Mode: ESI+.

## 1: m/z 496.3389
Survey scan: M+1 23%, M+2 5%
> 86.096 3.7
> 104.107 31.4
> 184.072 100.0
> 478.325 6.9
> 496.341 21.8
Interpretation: lysophosphatidylcholine; LPC 16:0; C24H50NO7P; [M+H]+. RT = 3.0 min.
Fragment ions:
496.341: precursor
478.325: C24H49NO6P+
184.072: C5H15NO4P+
104.107: C5H14NO+

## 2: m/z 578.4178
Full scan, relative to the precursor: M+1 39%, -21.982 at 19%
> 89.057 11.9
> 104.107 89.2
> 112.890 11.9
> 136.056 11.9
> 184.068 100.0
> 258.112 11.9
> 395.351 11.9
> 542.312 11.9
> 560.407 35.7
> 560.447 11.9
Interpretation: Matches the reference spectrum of LPC 22:1: C30H60NO7P, ion [M+H]+. RT = 3.0 min.
Fragment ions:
560.407: C30H59NO6P+
395.351: C25H47O3+
104.107: C5H14NO+

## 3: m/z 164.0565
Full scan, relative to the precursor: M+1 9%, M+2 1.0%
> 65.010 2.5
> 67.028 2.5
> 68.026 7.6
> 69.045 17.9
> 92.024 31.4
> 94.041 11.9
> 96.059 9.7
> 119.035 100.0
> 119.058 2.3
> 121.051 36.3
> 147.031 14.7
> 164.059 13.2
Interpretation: Tentative: Pterin (C6H5N5O, [M+H]+), N=c1nc(O)c2nccnc2[nH]1, or a close isomer. RT = 3.0 min.
Fragment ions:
119.035: C5H3N4+
92.024: C4H2N3+
69.045: C3H5N2+

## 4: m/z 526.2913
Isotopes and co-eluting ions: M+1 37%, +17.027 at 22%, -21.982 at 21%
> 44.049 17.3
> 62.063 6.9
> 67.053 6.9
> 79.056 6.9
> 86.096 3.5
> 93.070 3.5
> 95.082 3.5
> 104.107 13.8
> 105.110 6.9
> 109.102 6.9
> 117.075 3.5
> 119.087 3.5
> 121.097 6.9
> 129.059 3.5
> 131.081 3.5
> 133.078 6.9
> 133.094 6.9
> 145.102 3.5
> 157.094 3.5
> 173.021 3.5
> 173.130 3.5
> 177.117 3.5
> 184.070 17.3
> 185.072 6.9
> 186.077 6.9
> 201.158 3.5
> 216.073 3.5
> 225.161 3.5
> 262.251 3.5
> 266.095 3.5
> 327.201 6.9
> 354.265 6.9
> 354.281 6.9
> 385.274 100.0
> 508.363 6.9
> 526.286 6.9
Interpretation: Ion formula C27H45NO7P+; adduct and structure open. Confidence 0.96. RT = 3.0 min.
Fragment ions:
526.286: precursor
385.274: C25H37O3+
354.281: C24H36NO+
354.265: C20H36NO4+
109.102: C8H13+
104.107: C5H14NO+
67.053: C5H7+
44.049: C2H6N+

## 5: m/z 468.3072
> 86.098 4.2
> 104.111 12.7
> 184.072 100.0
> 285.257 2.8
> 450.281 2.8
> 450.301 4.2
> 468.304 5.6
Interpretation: Ion formula C22H47NO7P+; adduct and structure open. Confidence 1.00. RT = 3.1 min.
Fragment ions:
468.304: precursor
184.072: C5H15NO4P+

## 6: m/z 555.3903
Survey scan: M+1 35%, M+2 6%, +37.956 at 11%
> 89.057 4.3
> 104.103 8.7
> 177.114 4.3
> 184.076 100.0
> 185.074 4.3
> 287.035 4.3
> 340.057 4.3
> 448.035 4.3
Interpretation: Not annotated. RT = 3.0 min

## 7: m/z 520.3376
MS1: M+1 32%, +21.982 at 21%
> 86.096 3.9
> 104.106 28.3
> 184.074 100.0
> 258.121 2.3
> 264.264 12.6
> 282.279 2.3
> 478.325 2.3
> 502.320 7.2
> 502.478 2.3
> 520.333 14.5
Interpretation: Lipid: LPC 18:2 (C26H50NO7P, [M+H]+). The chain is known only by its carbons and double bonds. RT = 3.0 min.
Fragment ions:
520.333: precursor
104.106: C5H14NO+

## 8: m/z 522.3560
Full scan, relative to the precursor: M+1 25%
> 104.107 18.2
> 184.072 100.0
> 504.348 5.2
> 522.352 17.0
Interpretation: Ion formula C26H53NO7P+; adduct and structure open. Confidence 1.00. RT = 3.0 min.
Fragment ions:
522.352: precursor
504.348: C26H51NO6P+
184.072: C5H15NO4P+
104.107: C5H14NO+

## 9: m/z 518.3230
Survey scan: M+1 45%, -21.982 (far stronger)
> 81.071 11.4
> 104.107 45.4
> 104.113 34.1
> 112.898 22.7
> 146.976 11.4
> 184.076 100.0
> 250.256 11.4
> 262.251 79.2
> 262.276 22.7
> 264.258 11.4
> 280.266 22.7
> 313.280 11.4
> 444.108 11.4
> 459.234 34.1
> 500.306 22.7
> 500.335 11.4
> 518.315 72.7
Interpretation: Ion formula C24H50NNaO7P+; adduct and structure open. Likely class: Glycerophospholipids. Another ion of the same compound would help confirm this. Confidence 0.97. RT = 3.0 min.
Fragment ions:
518.315: precursor
500.306: C24H48NNaO6P+
184.076: C12H10NO+
104.107: C5H14NO+
81.071: C6H9+

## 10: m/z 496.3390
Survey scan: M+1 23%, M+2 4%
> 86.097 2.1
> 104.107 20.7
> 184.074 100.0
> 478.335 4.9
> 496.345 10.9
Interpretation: Fragments are those of a lysophosphatidylcholine. Mass fits LPC 16:0, C24H50NO7P, as [M+H]+. Branching and the place of the chain on the backbone are not determined. RT = 3.1 min.
Fragment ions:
104.107: C5H14NO+

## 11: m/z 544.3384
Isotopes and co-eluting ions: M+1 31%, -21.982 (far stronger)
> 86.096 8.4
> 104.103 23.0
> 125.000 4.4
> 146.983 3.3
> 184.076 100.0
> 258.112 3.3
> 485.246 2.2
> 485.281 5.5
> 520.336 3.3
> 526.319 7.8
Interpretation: Ion formula C26H52NNaO7P+; adduct and structure open. Likely class: Glycerophospholipids. Another ion of the same compound would help confirm this. Confidence 0.98. RT = 3.0 min.
Fragment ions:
184.076: C12H10NO+
86.096: C5H12N+

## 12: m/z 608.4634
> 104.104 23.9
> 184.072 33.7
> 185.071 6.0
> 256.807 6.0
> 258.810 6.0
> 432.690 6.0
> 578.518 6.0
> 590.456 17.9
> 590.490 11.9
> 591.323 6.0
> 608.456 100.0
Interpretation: Not annotated. RT = 3.0 min

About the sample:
Species: Homo sapiens
MS platform: ABI Sciex 6600 TripleTOF
This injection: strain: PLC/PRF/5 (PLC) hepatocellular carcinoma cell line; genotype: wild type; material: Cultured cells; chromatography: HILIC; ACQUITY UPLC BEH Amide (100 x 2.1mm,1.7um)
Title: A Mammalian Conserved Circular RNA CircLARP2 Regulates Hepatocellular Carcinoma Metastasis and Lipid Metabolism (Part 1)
